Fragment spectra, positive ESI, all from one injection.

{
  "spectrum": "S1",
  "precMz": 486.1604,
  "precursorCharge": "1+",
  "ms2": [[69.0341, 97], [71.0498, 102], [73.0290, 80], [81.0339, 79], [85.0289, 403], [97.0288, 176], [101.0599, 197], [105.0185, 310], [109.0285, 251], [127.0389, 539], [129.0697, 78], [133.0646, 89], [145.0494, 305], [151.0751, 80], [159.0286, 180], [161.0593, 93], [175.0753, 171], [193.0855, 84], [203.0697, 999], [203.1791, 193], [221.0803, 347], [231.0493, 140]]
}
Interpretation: C21H28NO12+; most likely C21H24O12 as [M+NH4]+. No structure assigned. Elutes at 315 s.
Assigned peaks: 231.0493: C9H11O7+; 221.0803: C12H13O4+; 203.1791: C15H23+; 203.0697: C12H11O3+; 193.0855: C11H13O3+; 175.0753: C11H11O2+; 161.0593: C10H9O2+; 159.0286: C6H7O5+; 151.0751: C9H11O2+; 145.0494: C6H9O4+; 133.0646: C9H9O+; 129.0697: C10H9+; 127.0389: C6H7O3+; 109.0285: C6H5O2+; 105.0185: C3H5O4+; 101.0599: C5H9O2+; 97.0288: C5H5O2+; 85.0289: C4H5O2+; 81.0339: C5H5O+; 73.0290: C3H5O2+; 71.0498: C4H7O+; 69.0341: C4H5O+

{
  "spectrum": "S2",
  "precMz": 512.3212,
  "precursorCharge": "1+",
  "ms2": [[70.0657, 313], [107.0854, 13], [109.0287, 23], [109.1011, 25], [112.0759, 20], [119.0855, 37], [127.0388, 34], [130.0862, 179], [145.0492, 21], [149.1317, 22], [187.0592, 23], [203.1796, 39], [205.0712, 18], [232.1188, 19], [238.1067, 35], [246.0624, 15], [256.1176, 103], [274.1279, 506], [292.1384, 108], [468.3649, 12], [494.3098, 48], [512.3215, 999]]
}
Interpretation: Tentative composition C27H46NO8+. Elutes at 337 s.
Assigned peaks: 512.3215: precursor; 494.3098: C27H44NO7+ (loss of H2O); 292.1384: C12H22NO7+; 274.1279: C12H20NO6+; 256.1176: C12H18NO5+; 238.1067: C12H16NO4+; 203.1796: C15H23+; 149.1317: C11H17+; 145.0492: C6H9O4+; 130.0862: C6H12NO2+; 127.0388: C6H7O3+; 119.0855: C9H11+; 109.1011: C8H13+; 109.0287: C6H5O2+; 70.0657: C4H8N+

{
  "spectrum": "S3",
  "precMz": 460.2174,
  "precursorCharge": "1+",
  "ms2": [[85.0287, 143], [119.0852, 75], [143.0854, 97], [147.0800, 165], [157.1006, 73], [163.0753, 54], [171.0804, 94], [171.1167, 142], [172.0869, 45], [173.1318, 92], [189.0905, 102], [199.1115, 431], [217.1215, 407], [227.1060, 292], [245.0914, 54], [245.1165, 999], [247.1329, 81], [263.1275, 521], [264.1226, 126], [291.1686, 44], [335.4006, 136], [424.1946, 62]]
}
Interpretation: C21H34NO10+; most likely C21H30O10 as [M+NH4]+. No structure assigned. Elutes at 123 s.
Assigned peaks: 264.1226: C14H18NO4+; 263.1275: C15H19O4+; 247.1329: C15H19O3+; 245.1165: C15H17O3+; 227.1060: C15H15O2+; 217.1215: C14H17O2+; 199.1115: C14H15O+; 189.0905: C12H13O2+; 173.1318: C13H17+; 171.1167: C13H15+; 171.0804: C12H11O+; 163.0753: C10H11O2+; 157.1006: C12H13+; 147.0800: C10H11O+; 143.0854: C11H11+; 119.0852: C9H11+; 85.0287: C4H5O2+

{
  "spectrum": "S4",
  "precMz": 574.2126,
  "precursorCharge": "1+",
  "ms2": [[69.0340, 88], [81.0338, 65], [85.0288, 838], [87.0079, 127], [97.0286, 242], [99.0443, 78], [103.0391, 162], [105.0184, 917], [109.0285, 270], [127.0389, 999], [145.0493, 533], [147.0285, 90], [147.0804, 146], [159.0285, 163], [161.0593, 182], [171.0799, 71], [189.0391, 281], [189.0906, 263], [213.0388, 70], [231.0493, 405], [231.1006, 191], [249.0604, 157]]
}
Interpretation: C25H36NO14+; most likely C25H32O14 as [M+NH4]+. No structure assigned. Elutes at 319 s.
Assigned peaks: 249.0604: C9H13O8+; 231.1006: C14H15O3+; 231.0493: C9H11O7+; 213.0388: C9H9O6+; 189.0906: C12H13O2+; 189.0391: C7H9O6+; 171.0799: C12H11O+; 161.0593: C10H9O2+; 159.0285: C6H7O5+; 147.0804: C10H11O+; 147.0285: C5H7O5+; 145.0493: C6H9O4+; 127.0389: C6H7O3+; 109.0285: C6H5O2+; 105.0184: C3H5O4+; 103.0391: C4H7O3+; 99.0443: C5H7O2+; 97.0286: C5H5O2+; 87.0079: C3H3O3+; 85.0288: C4H5O2+; 81.0338: C5H5O+; 69.0340: C4H5O+

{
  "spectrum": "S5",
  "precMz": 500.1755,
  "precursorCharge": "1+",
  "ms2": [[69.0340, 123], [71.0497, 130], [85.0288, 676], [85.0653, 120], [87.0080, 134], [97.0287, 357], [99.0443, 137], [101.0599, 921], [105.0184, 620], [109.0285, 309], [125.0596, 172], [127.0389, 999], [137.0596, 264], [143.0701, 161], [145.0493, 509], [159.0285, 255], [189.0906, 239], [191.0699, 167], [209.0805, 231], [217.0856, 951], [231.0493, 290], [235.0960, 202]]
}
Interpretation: C22H30NO12+; most likely C22H26O12 as [M+NH4]+. No structure assigned. Elutes at 335 s.
Assigned peaks: 235.0960: C13H15O4+; 231.0493: C9H11O7+; 217.0856: C13H13O3+; 209.0805: C11H13O4+; 191.0699: C11H11O3+; 189.0906: C12H13O2+; 159.0285: C6H7O5+; 145.0493: C6H9O4+; 143.0701: C7H11O3+; 137.0596: C8H9O2+; 127.0389: C6H7O3+; 125.0596: C7H9O2+; 109.0285: C6H5O2+; 105.0184: C3H5O4+; 101.0599: C5H9O2+; 99.0443: C5H7O2+; 97.0287: C5H5O2+; 87.0080: C3H3O3+; 85.0653: C5H9O+; 85.0288: C4H5O2+; 71.0497: C4H7O+; 69.0340: C4H5O+

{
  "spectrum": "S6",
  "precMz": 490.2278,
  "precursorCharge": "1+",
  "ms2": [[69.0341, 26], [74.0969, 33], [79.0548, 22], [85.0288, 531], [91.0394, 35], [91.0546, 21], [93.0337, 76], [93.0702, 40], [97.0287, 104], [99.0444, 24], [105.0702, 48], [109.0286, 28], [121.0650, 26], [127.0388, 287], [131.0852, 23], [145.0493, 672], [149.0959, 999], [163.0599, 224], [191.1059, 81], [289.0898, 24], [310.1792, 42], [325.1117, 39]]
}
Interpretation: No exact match. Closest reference: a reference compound, C=CCc1ccc(OC2OC(COC3OC(CO)C(O)C(O)C3O)C(O)C(O)C2O)c(O)c1 ([M+NH4]+ 492.2076), shifted by -1.9793 (+CH2 -O). So [M+NH4]+ of C22H32O11. The link is tentative. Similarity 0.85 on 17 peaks. Elutes at 304 s.
Assigned peaks: 325.1117: C12H21O10+; 163.0599: C6H11O5+; 149.0959: C10H13O+; 145.0493: C6H9O4+; 131.0852: C10H11+; 127.0388: C6H7O3+; 121.0650: C8H9O+; 109.0286: C6H5O2+; 105.0702: C8H9+; 99.0444: C5H7O2+; 97.0287: C5H5O2+; 91.0394: C3H7O3+; 85.0288: C4H5O2+; 79.0548: C6H7+; 69.0341: C4H5O+

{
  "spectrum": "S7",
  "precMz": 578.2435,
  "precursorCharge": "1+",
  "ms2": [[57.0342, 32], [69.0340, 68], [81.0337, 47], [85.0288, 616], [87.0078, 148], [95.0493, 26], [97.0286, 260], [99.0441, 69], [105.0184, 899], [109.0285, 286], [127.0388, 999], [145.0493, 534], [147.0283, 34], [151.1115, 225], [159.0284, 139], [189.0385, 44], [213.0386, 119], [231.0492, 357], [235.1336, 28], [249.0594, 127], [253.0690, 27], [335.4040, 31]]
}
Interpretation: C25H40NO14+; most likely C25H36O14 as [M+NH4]+. No structure assigned. Class: Organooxygen compounds. Elutes at 317 s.
Assigned peaks: 231.0492: C9H11O7+; 213.0386: C9H9O6+; 159.0284: C6H7O5+; 151.1115: C10H15O+; 145.0493: C6H9O4+; 127.0388: C6H7O3+; 109.0285: C6H5O2+; 105.0184: C3H5O4+; 99.0441: C5H7O2+; 97.0286: C5H5O2+; 87.0078: C3H3O3+; 85.0288: C4H5O2+; 81.0337: C5H5O+; 69.0340: C4H5O+

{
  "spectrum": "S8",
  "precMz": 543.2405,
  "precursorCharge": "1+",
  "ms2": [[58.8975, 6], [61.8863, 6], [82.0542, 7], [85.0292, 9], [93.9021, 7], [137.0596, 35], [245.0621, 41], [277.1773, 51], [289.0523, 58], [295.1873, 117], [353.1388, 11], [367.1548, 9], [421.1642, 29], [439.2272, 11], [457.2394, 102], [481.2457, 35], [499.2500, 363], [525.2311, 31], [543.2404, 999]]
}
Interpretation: C24H40NaO12+; most likely C24H40O12 as [M+Na]+. No structure assigned. Elutes at 282 s.
Assigned peaks: 543.2404: precursor; 525.2311: C24H38NaO11+ (loss of H2O); 499.2500: C23H40NaO10+ (loss of CO2); 457.2394: C21H38NaO9+ (loss of C3H2O3); 295.1873: C15H28NaO4+; 289.0523: C9H14NaO9+; 277.1773: C15H26NaO3+; 245.0621: C8H14NaO7+; 137.0596: C8H9O2+

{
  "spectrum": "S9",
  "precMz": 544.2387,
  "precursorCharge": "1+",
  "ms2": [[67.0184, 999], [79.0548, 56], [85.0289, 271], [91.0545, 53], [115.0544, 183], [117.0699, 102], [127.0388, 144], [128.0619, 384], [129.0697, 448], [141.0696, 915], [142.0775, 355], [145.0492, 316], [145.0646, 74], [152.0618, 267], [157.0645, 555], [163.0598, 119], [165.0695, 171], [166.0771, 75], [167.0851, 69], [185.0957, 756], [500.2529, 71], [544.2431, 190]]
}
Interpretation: C25H38NO12+; most likely C25H34O12 as [M+NH4]+. No structure assigned. Elutes at 288 s.
Assigned peaks: 544.2431: precursor; 185.0957: C13H13O+; 167.0851: C13H11+; 165.0695: C13H9+; 163.0598: C6H11O5+; 157.0645: C11H9O+; 152.0618: C12H8+•; 145.0646: C10H9O+; 145.0492: C6H9O4+; 142.0775: C11H10+•; 141.0696: C11H9+; 129.0697: C10H9+; 128.0619: C10H8+•; 127.0388: C6H7O3+; 117.0699: C9H9+; 115.0544: C9H7+; 91.0545: C7H7+; 85.0289: C4H5O2+; 79.0548: C6H7+; 67.0184: C4H3O+

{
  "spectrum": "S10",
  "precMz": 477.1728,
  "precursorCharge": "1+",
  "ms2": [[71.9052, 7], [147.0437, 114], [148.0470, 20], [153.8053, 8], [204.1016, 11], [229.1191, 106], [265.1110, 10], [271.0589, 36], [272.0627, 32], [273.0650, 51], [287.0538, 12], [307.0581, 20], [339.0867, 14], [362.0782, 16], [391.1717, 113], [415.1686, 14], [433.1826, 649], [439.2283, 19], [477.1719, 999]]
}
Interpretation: C22H30NaO10+; most likely C22H30O10 as [M+Na]+. No structure assigned. Elutes at 322 s.
Assigned peaks: 477.1719: precursor; 433.1826: C21H30NaO8+ (loss of CO2); 391.1717: C19H28NaO7+ (loss of C3H2O3); 271.0589: C13H12NaO5+; 229.1191: C13H18NaO2+; 147.0437: C9H7O2+

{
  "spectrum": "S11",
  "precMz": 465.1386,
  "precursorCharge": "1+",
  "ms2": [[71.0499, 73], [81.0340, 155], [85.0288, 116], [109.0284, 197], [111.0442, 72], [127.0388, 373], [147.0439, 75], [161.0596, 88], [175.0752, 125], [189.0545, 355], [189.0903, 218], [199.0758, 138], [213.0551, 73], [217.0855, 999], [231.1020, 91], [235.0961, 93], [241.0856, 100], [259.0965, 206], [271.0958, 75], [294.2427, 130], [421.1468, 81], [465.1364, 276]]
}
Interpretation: Composition C22H25O11+; not identified further. Elutes at 325 s.
Assigned peaks: 465.1364: precursor; 271.0958: C16H15O4+; 259.0965: C15H15O4+; 241.0856: C15H13O3+; 235.0961: C13H15O4+; 231.1020: C14H15O3+; 217.0855: C13H13O3+; 213.0551: C13H9O3+; 199.0758: C13H11O2+; 189.0903: C12H13O2+; 189.0545: C11H9O3+; 175.0752: C11H11O2+; 161.0596: C10H9O2+; 147.0439: C9H7O2+; 127.0388: C6H7O3+; 111.0442: C6H7O2+; 109.0284: C6H5O2+; 85.0288: C4H5O2+; 81.0340: C5H5O+; 71.0499: C4H7O+

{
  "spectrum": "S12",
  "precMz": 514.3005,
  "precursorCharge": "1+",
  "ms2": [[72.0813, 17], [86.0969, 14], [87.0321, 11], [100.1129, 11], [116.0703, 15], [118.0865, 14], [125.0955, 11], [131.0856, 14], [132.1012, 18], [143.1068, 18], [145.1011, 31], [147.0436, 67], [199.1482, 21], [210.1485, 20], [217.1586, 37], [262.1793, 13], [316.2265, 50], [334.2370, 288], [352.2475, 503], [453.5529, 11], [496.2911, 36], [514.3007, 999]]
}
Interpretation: Tentative composition C26H44NO9+. Elutes at 283 s.
Assigned peaks: 514.3007: precursor; 496.2911: C26H42NO8+ (loss of H2O); 352.2475: C20H34NO4+; 334.2370: C20H32NO3+; 316.2265: C20H30NO2+; 217.1586: C15H21O+; 210.1485: C12H20NO2+; 199.1482: C15H19+; 147.0436: C9H7O2+; 145.1011: C11H13+

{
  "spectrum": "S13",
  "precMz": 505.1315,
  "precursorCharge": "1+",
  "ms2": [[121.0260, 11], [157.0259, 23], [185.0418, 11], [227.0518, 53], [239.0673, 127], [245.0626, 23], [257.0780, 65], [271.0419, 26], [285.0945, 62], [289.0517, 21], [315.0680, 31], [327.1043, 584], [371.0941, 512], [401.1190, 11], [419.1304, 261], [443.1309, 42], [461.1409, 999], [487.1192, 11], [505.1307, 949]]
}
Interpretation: C22H26NaO12+; most likely C22H26O12 as [M+Na]+. No structure assigned. Elutes at 333 s.
Assigned peaks: 505.1307: precursor; 461.1409: C21H26NaO10+ (loss of CO2); 443.1309: C21H24NaO9+ (loss of CH2O3); 419.1304: C19H24NaO9+ (loss of C3H2O3); 371.0941: C14H20NaO10+; 327.1043: C13H20NaO8+; 285.0945: C11H18NaO7+; 257.0780: C13H14NaO4+; 239.0673: C13H12NaO3+; 227.0518: C8H12NaO6+

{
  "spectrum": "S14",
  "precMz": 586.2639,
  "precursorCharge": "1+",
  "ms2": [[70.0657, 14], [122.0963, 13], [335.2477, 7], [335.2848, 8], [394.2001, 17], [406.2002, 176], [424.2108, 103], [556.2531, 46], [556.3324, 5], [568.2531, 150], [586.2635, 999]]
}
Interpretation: Best formula C31H39NO10 as [M+H]+; not identified further. Elutes at 247 s.
Assigned peaks: 586.2635: precursor; 568.2531: C31H38NO9+ (loss of H2O); 556.2531: C30H38NO9+ (loss of CH2O); 424.2108: C25H30NO5+; 406.2002: C25H28NO4+; 394.2001: C24H28NO4+; 122.0963: C8H12N+; 70.0657: C4H8N+

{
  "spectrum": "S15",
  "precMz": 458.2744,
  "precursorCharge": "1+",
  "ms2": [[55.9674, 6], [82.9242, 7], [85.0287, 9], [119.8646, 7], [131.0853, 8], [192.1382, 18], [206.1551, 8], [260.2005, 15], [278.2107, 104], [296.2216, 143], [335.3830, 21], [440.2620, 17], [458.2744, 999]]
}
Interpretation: C23H40NO8+; most likely C23H39NO8 as [M+H]+. No structure assigned. Elutes at 211 s.
Ranked candidates for C23H39NO8 [M+H]+: OCC1OC(OC2CCC3C(C2)CN2CCC4CCC(O)CC4C2C3O)C(O)C(O)C1O, p=0.46; not listed, p=0.54
Assigned peaks: 458.2744: precursor; 296.2216: C17H30NO3+; 278.2107: C17H28NO2+; 260.2005: C17H26NO+; 206.1551: C13H20NO+; 192.1382: C12H18NO+; 131.0853: C10H11+; 85.0287: C4H5O2+

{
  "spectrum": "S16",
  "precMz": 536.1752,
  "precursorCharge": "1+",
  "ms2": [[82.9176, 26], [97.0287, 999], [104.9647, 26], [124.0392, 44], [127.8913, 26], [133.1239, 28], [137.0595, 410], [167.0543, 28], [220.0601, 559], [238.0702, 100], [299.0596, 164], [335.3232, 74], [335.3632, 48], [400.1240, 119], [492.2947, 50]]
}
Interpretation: Composition C25H30NO12+; not identified further. Class: Organooxygen compounds. Elutes at 243 s.
Assigned peaks: 400.1240: C17H22NO10+; 299.0596: C9H15O11+; 238.0702: C11H12NO5+; 220.0601: C11H10NO4+; 137.0595: C8H9O2+; 124.0392: C6H6NO2+; 97.0287: C5H5O2+

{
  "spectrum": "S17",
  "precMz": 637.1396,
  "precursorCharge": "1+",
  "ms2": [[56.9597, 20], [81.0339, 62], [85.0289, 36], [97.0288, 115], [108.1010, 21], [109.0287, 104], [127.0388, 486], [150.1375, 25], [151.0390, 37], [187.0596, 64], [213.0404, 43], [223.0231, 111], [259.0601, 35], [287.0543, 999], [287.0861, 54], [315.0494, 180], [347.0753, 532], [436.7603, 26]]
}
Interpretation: Tentative composition C28H29O17+. Elutes at 317 s.
Assigned peaks: 347.0753: C17H15O8+; 315.0494: C16H11O7+; 287.0543: C15H11O6+; 223.0231: C10H7O6+; 213.0404: C9H9O6+; 187.0596: C8H11O5+; 127.0388: C6H7O3+; 109.0287: C6H5O2+; 97.0288: C5H5O2+; 81.0339: C5H5O+

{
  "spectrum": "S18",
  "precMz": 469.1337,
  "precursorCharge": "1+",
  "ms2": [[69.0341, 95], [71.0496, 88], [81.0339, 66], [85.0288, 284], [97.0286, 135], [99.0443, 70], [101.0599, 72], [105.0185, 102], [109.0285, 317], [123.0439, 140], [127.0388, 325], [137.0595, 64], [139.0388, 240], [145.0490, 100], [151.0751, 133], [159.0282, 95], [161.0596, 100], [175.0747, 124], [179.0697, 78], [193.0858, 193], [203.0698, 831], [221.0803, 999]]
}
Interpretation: C21H25O12+; most likely C21H24O12 as [M+H]+. No structure assigned. Elutes at 315 s.
Assigned peaks: 221.0803: C12H13O4+; 203.0698: C12H11O3+; 193.0858: C11H13O3+; 179.0697: C10H11O3+; 175.0747: C11H11O2+; 161.0596: C10H9O2+; 159.0282: C6H7O5+; 151.0751: C9H11O2+; 145.0490: C6H9O4+; 139.0388: C7H7O3+; 137.0595: C8H9O2+; 127.0388: C6H7O3+; 123.0439: C7H7O2+; 109.0285: C6H5O2+; 105.0185: C3H5O4+; 101.0599: C5H9O2+; 99.0443: C5H7O2+; 97.0286: C5H5O2+; 85.0288: C4H5O2+; 81.0339: C5H5O+; 71.0496: C4H7O+; 69.0341: C4H5O+

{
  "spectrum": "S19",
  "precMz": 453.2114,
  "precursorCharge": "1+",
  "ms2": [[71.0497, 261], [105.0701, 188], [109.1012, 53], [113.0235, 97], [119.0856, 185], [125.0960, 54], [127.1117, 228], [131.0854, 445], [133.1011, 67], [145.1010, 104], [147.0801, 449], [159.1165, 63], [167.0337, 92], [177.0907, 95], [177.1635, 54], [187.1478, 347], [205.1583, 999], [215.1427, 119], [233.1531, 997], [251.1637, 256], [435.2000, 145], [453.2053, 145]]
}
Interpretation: Composition C23H33O9+; not identified further. Elutes at 321 s.
Assigned peaks: 435.2000: C23H31O8+ (loss of H2O); 251.1637: C15H23O3+; 233.1531: C15H21O2+; 215.1427: C15H19O+; 205.1583: C14H21O+; 187.1478: C14H19+; 177.1635: C13H21+; 177.0907: C11H13O2+; 167.0337: C8H7O4+; 159.1165: C12H15+; 147.0801: C10H11O+; 145.1010: C11H13+; 133.1011: C10H13+; 131.0854: C10H11+; 127.1117: C8H15O+; 125.0960: C8H13O+; 119.0856: C9H11+; 113.0235: C5H5O3+; 109.1012: C8H13+; 105.0701: C8H9+; 71.0497: C4H7O+

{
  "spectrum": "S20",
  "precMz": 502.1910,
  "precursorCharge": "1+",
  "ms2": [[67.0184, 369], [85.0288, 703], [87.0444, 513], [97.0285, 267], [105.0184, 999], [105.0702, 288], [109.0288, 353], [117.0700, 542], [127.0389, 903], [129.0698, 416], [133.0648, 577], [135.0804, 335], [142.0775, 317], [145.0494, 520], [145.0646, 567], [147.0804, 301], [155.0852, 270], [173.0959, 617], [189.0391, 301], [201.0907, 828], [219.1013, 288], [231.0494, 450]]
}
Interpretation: C22H32NO12+; most likely C22H28O12 as [M+NH4]+. No structure assigned. Elutes at 277 s.
Assigned peaks: 231.0494: C9H11O7+; 219.1013: C13H15O3+; 201.0907: C13H13O2+; 189.0391: C7H9O6+; 173.0959: C12H13O+; 155.0852: C12H11+; 147.0804: C10H11O+; 145.0646: C10H9O+; 145.0494: C6H9O4+; 142.0775: C11H10+•; 135.0804: C9H11O+; 133.0648: C9H9O+; 129.0698: C10H9+; 127.0389: C6H7O3+; 117.0700: C9H9+; 109.0288: C6H5O2+; 105.0702: C8H9+; 105.0184: C3H5O4+; 97.0285: C5H5O2+; 87.0444: C4H7O2+; 85.0288: C4H5O2+; 67.0184: C4H3O+

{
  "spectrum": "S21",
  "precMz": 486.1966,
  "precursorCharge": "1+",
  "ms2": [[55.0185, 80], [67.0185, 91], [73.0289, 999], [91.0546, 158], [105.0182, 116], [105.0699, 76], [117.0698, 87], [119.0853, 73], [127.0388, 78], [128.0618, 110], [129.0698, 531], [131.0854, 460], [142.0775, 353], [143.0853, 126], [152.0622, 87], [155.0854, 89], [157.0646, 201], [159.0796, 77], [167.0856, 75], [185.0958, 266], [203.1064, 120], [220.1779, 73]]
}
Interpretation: C22H32NO11+; most likely C22H28O11 as [M+NH4]+. No structure assigned. Elutes at 311 s.
Assigned peaks: 203.1064: C13H15O2+; 185.0958: C13H13O+; 167.0856: C13H11+; 159.0796: C11H11O+; 157.0646: C11H9O+; 155.0854: C12H11+; 143.0853: C11H11+; 142.0775: C11H10+•; 131.0854: C10H11+; 129.0698: C10H9+; 128.0618: C10H8+•; 127.0388: C6H7O3+; 119.0853: C9H11+; 117.0698: C9H9+; 105.0699: C8H9+; 105.0182: C3H5O4+; 91.0546: C7H7+; 73.0289: C3H5O2+; 67.0185: C4H3O+; 55.0185: C3H3O+

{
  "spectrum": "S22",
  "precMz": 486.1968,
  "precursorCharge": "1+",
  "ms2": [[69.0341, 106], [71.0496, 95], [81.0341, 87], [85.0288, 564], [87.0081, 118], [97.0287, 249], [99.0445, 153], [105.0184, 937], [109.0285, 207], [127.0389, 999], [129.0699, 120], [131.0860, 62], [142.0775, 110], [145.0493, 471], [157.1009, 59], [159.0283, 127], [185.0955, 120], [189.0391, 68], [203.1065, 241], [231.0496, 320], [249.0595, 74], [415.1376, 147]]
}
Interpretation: C22H32NO11+; most likely C22H28O11 as [M+NH4]+. No structure assigned. Elutes at 291 s.
Assigned peaks: 415.1376: C22H23O8+ (loss of H9NO3); 249.0595: C9H13O8+; 231.0496: C9H11O7+; 203.1065: C13H15O2+; 189.0391: C7H9O6+; 185.0955: C13H13O+; 159.0283: C6H7O5+; 157.1009: C12H13+; 145.0493: C6H9O4+; 142.0775: C11H10+•; 131.0860: C10H11+; 129.0699: C10H9+; 127.0389: C6H7O3+; 109.0285: C6H5O2+; 105.0184: C3H5O4+; 99.0445: C5H7O2+; 97.0287: C5H5O2+; 87.0081: C3H3O3+; 85.0288: C4H5O2+; 81.0341: C5H5O+; 71.0496: C4H7O+; 69.0341: C4H5O+

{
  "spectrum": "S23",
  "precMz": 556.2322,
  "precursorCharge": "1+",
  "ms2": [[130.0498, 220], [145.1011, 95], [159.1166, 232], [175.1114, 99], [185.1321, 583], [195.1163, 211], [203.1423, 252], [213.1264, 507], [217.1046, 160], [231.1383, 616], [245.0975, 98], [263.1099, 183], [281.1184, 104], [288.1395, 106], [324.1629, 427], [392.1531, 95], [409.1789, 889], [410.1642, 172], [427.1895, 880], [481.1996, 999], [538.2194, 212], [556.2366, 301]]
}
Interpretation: C25H38N3O9S+; most likely C25H37N3O9S as [M+H]+. No structure assigned. Class: Carboxylic acids and derivatives. Elutes at 253 s.
Ranked candidates for C25H37N3O9S [M+H]+: CC1=CCCC2(C)OC2C2OC(=O)C(CSCC(NC(=O)CCC(N)C(=O)O)C(=O)NCC(=O)O)C2CC1, p=0.30; Eupatolide-Glutathione, CC1=CC2OC(=O)C(CSCC(NC(=O)CCC(N)C(=O)O)C(=O)NCC(=O)O)C2C(O)CC(C)=CCC1, p=0.04; C=C1CCC(O)C2(C)CCC3C(CSCC(NC(=O)CCC(N)C(=O)O)C(=O)NCC(=O)O)C(=O)OC3C12 (in silico), p=0.03; not listed, p=0.63
Assigned peaks: 556.2366: precursor; 481.1996: C23H33N2O7S+ (loss of C2H5NO2); 427.1895: C20H31N2O6S+; 410.1642: C20H28NO6S+; 409.1789: C20H29N2O5S+; 392.1531: C20H26NO5S+; 324.1629: C17H26NO3S+; 281.1184: C18H17O3+; 263.1099: C15H19O2S+; 231.1383: C15H19O2+; 217.1046: C14H17S+; 213.1264: C13H15N3+•; 203.1423: C14H19O+; 185.1321: C14H17+; 175.1114: C12H15O+; 159.1166: C12H15+; 145.1011: C11H13+; 130.0498: C5H8NO3+

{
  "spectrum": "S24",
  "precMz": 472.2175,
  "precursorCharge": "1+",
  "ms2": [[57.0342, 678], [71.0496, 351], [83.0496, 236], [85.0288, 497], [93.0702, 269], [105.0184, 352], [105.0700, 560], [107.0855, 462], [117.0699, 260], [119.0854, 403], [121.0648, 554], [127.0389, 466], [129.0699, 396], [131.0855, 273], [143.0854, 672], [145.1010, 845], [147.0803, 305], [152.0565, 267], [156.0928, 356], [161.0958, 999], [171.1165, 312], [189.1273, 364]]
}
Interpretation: Composition C22H34NO10+; not identified further. Elutes at 321 s.
Assigned peaks: 189.1273: C13H17O+; 171.1165: C13H15+; 161.0958: C11H13O+; 156.0928: C12H12+•; 152.0565: C4H10NO5+; 147.0803: C10H11O+; 145.1010: C11H13+; 143.0854: C11H11+; 131.0855: C10H11+; 129.0699: C10H9+; 127.0389: C6H7O3+; 121.0648: C8H9O+; 119.0854: C9H11+; 117.0699: C9H9+; 107.0855: C8H11+; 105.0700: C8H9+; 105.0184: C3H5O4+; 93.0702: C7H9+; 85.0288: C4H5O2+; 83.0496: C5H7O+; 71.0496: C4H7O+; 57.0342: C3H5O+

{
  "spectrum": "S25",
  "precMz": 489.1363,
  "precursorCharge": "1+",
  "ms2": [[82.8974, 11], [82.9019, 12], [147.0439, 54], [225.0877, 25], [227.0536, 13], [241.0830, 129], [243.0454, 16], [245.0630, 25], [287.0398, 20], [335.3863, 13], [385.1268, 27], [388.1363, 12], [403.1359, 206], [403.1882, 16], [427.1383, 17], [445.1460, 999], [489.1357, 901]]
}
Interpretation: C22H26NaO11+; most likely C22H26O11 as [M+Na]+. No structure assigned. Elutes at 324 s.
Assigned peaks: 489.1357: precursor; 445.1460: C21H26NaO9+ (loss of CO2); 403.1359: C19H24NaO8+ (loss of C3H2O3); 241.0830: C13H14NaO3+; 147.0439: C9H7O2+

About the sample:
Sample origin: Chamaemelum nobile
MS platform: Orbitrap Fusion
Material: flower
Setting: botanical garden, adult live plants
Study: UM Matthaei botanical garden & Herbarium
